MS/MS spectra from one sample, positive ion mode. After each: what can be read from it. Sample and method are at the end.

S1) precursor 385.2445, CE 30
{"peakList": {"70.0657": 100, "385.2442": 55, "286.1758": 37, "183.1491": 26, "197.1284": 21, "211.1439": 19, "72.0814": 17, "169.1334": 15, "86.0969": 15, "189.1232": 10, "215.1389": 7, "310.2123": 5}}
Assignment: Likely formula C18H32N4O5 ([M+H]+, ion C18H33N4O5+). Class: Polypeptides.
Peaks: 70.0657 = C4H8N+; 72.0814 = C4H10N+; 86.0969 = C5H12N+; 169.1334 = C9H17N2O+; 183.1491 = C10H19N2O+; 189.1232 = C8H17N2O3+ (C10H16N2O2 lost); 197.1284 = C10H17N2O2+ (C8H16N2O3 lost); 211.1439 = C11H19N2O2+ (C7H14N2O3 lost); 215.1389 = C10H19N2O3+ (C8H14N2O2 lost); 286.1758 = C13H24N3O4+ (C5H9NO lost); 310.2123 = C16H28N3O3+ (C2H5NO2 lost); 385.2442 = C18H33N4O5+ (precursor)
Ranked candidates for C18H32N4O5 [M+H]+: CC(C)CC(NC(=O)C1CCCN1C(=O)C(N)C(C)C)C(=O)NCC(=O)O (in silico) (0.14); CCC(C)C(NC(=O)C1CCCN1C(=O)C(N)C(C)C)C(=O)NCC(=O)O (in silico) (0.05); something else (0.81)

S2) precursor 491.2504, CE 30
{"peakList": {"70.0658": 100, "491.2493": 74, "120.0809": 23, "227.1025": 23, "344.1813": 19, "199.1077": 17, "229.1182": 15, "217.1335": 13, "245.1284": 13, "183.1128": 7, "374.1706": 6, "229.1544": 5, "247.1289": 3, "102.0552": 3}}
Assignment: Likely formula C24H34N4O7 ([M+H]+, ion C24H35N4O7+). Class: Polypeptides.
Peaks: 70.0658 = C4H8N+; 120.0809 = C8H10N+; 183.1128 = C9H15N2O2+; 199.1077 = C9H15N2O3+; 217.1335 = C13H17N2O+; 227.1025 = C10H15N2O4+; 229.1182 = C10H17N2O4+; 229.1544 = C11H21N2O3+; 245.1284 = C14H17N2O2+; 344.1813 = C15H26N3O6+ (C9H9NO lost); 374.1706 = C19H24N3O5+ (C5H11NO2 lost); 491.2493 = C24H35N4O7+ (precursor)
Ranked candidates for C24H34N4O7 [M+H]+: CC(C)C(NC(=O)C(CCC(=O)O)NC(=O)C1CCCN1C(=O)C(N)Cc1ccccc1)C(=O)O (in silico) (0.23); something else (0.77)

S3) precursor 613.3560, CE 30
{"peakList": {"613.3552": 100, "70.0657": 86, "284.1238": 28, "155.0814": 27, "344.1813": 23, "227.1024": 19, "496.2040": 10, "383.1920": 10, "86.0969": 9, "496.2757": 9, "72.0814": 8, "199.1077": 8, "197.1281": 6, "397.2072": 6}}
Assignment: Likely formula C28H48N6O9 ([M+H]+, ion C28H49N6O9+).
Peaks: 70.0657 = C4H8N+; 72.0814 = C4H10N+; 86.0969 = C5H12N+; 155.0814 = C7H11N2O2+; 197.1281 = C10H17N2O2+; 199.1077 = C9H15N2O3+; 227.1024 = C10H15N2O4+; 284.1238 = C12H18N3O5+; 344.1813 = C15H26N3O6+; 383.1920 = C17H27N4O6+; 496.2757 = C23H38N5O7+ (C5H11NO2 lost); 613.3552 = C28H49N6O9+ (precursor)

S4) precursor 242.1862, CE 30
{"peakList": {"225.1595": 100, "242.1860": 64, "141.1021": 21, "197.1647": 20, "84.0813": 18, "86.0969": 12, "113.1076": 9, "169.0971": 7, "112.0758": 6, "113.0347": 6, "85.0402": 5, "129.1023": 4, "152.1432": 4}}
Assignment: Likely formula C12H23N3O2 ([M+H]+, ion C12H24N3O2+).
Peaks: 84.0813 = C5H10N+ (C7H14N2O2 lost); 85.0402 = C3H5N2O+ (C9H19NO lost); 86.0969 = C5H12N+ (C7H12N2O2 lost); 112.0758 = C6H10NO+ (C6H14N2O lost); 113.0347 = C4H5N2O2+ (C8H19N lost); 113.1076 = C6H13N2+ (C6H11NO2 lost); 129.1023 = C6H13N2O+ (C6H11NO lost); 141.1021 = C7H13N2O+ (C5H11NO lost); 169.0971 = C8H13N2O2+ (C4H11N lost); 197.1647 = C11H21N2O+ (CH3NO lost); 225.1595 = C12H21N2O2+ (NH3 lost); 242.1860 = C12H24N3O2+ (precursor)
Ranked candidates for C12H23N3O2 [M+H]+: 3-(4-aminobutyl)-6-(2-methylpropyl)piperazine-2,5-dione, CC(C)CC1NC(=O)C(CCCCN)NC1=O (0.40); 3-(4-aminobutyl)-6-[(2S)-butan-2-yl]piperazine-2,5-dione, CCC(C)C1NC(=O)C(CCCCN)NC1=O (in silico) (0.10); something else (0.50)

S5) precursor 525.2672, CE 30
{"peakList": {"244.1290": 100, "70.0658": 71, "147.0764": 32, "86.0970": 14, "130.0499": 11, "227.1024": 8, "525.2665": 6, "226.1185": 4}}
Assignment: Ion formula C23H37N6O8+; adduct and structure open. Class: Polypeptides.
Peaks: 70.0658 = C4H8N+; 86.0970 = C5H12N+; 130.0499 = C5H8NO3+; 147.0764 = C5H11N2O3+; 227.1024 = C10H15N2O4+; 244.1290 = C10H18N3O4+; 525.2665 = C23H37N6O8+ (precursor)

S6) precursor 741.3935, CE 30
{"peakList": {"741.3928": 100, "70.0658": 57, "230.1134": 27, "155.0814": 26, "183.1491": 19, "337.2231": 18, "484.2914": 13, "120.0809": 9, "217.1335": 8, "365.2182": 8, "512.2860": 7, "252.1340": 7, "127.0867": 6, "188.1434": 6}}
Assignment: Likely formula C36H52N8O9 ([M+H]+, ion C36H53N8O9+).
Peaks: 70.0658 = C4H8N+; 120.0809 = C8H10N+; 127.0867 = C6H11N2O+; 155.0814 = C7H11N2O2+; 183.1491 = C10H19N2O+; 188.1434 = C13H18N+; 217.1335 = C13H17N2O+; 230.1134 = C9H16N3O4+; 252.1340 = C12H18N3O3+; 741.3928 = C36H53N8O9+ (precursor)
Ranked candidates for C36H52N8O9 [M+H]+: CCC(C)C(NC(=O)C1CCCN1C(=O)CNC(=O)C1CCCN1C(=O)C(N)Cc1ccccc1)C(=O)N1CCCC1C(=O)NC(CC(N)=O)C(=O)O (0.39); something else (0.61)

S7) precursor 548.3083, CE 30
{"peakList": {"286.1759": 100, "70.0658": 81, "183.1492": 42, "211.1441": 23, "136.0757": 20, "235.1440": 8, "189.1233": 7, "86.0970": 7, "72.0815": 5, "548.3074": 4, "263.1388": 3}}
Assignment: Ion formula C27H42N5O7+; adduct and structure open. Class: Polypeptides.
Peaks: 70.0658 = C4H8N+; 72.0815 = C4H10N+; 86.0970 = C5H12N+; 136.0757 = C8H10NO+; 183.1492 = C10H19N2O+; 189.1233 = C8H17N2O3+; 211.1441 = C11H19N2O2+; 235.1440 = C13H19N2O2+; 286.1759 = C13H24N3O4+; 548.3074 = C27H42N5O7+ (precursor)

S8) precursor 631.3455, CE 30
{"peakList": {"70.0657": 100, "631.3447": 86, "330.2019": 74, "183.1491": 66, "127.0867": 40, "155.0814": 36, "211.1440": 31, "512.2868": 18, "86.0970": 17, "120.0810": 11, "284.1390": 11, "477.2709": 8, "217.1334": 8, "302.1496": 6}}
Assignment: Likely formula C31H46N6O8 ([M+H]+, ion C31H47N6O8+). Class: Polypeptides.
Peaks: 70.0657 = C4H8N+; 86.0970 = C5H12N+; 120.0810 = C8H10N+; 127.0867 = C6H11N2O+; 155.0814 = C7H11N2O2+; 183.1491 = C10H19N2O+; 211.1440 = C11H19N2O2+; 217.1334 = C13H17N2O+; 284.1390 = C16H18N3O2+; 302.1496 = C16H20N3O3+; 330.2019 = C15H28N3O5+; 477.2709 = C24H37N4O6+ (C7H10N2O2 lost); 512.2868 = C27H38N5O5+ (C4H9NO3 lost); 631.3447 = C31H47N6O8+ (precursor)

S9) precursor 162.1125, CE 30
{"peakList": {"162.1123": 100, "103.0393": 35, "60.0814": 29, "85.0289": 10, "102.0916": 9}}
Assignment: Ion formula C7H16NO3+; adduct and structure open.
Peaks: 60.0814 = C3H10N+ (C4H6O3 lost); 85.0289 = C4H5O2+ (C3H11NO lost); 102.0916 = C5H12NO+ (C2H4O2 lost); 103.0393 = C4H7O3+ (C3H9N lost); 162.1123 = C7H16NO3+ (precursor)

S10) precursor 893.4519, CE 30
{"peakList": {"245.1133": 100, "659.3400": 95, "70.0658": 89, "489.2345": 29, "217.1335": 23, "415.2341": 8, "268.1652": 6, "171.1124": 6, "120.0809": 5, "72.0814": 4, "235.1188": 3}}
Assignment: Unknown.

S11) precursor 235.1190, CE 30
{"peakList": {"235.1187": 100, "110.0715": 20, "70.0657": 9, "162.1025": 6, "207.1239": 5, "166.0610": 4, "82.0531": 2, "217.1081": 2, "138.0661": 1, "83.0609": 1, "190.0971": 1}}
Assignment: Neutral formula C11H14N4O2 ([M+H]+); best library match Cyclo(his-pro), SMILES O=C1NC(Cc2cnc[nH]2)C(=O)N2CCCC12. Belongs to Carboxylic acids and derivatives.
Peaks: 70.0657 = C4H8N+ (C7H7N3O2 lost); 110.0715 = C5H8N3+ (C6H7NO2 lost); 138.0661 = C6H8N3O+ (C5H7NO lost); 162.1025 = C9H12N3+ (C2H3NO2 lost); 166.0610 = C7H8N3O2+ (C4H7N lost); 190.0971 = C10H12N3O+ (CH3NO lost); 207.1239 = C10H15N4O+ (CO lost); 217.1081 = C11H13N4O+ (H2O lost); 235.1187 = C11H15N4O2+ (precursor)

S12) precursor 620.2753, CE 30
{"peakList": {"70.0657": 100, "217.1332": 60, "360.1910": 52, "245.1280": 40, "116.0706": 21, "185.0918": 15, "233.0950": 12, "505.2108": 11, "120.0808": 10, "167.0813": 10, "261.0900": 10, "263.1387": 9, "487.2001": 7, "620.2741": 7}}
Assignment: Likely formula C29H41N5O8S ([M+H]+, ion C29H42N5O8S+). Class: Polypeptides.
Peaks: 70.0657 = C4H8N+; 116.0706 = C5H10NO2+; 120.0808 = C8H10N+; 167.0813 = C8H11N2O2+; 185.0918 = C8H13N2O3+; 217.1332 = C13H17N2O+; 245.1280 = C14H17N2O2+; 261.0900 = C10H17N2O4S+; 263.1387 = C14H19N2O3+; 487.2001 = C24H31N4O5S+ (C5H11NO3 lost); 505.2108 = C24H33N4O6S+ (C5H9NO2 lost); 620.2741 = C29H42N5O8S+ (precursor)
Ranked candidates for C29H41N5O8S [M+H]+: CSCCC(NC(=O)C(N)CCC(=O)O)C(=O)N1CCCC1C(=O)NC(Cc1ccccc1)C(=O)N1CCCC1C(=O)O (in silico) (0.23); something else (0.77)
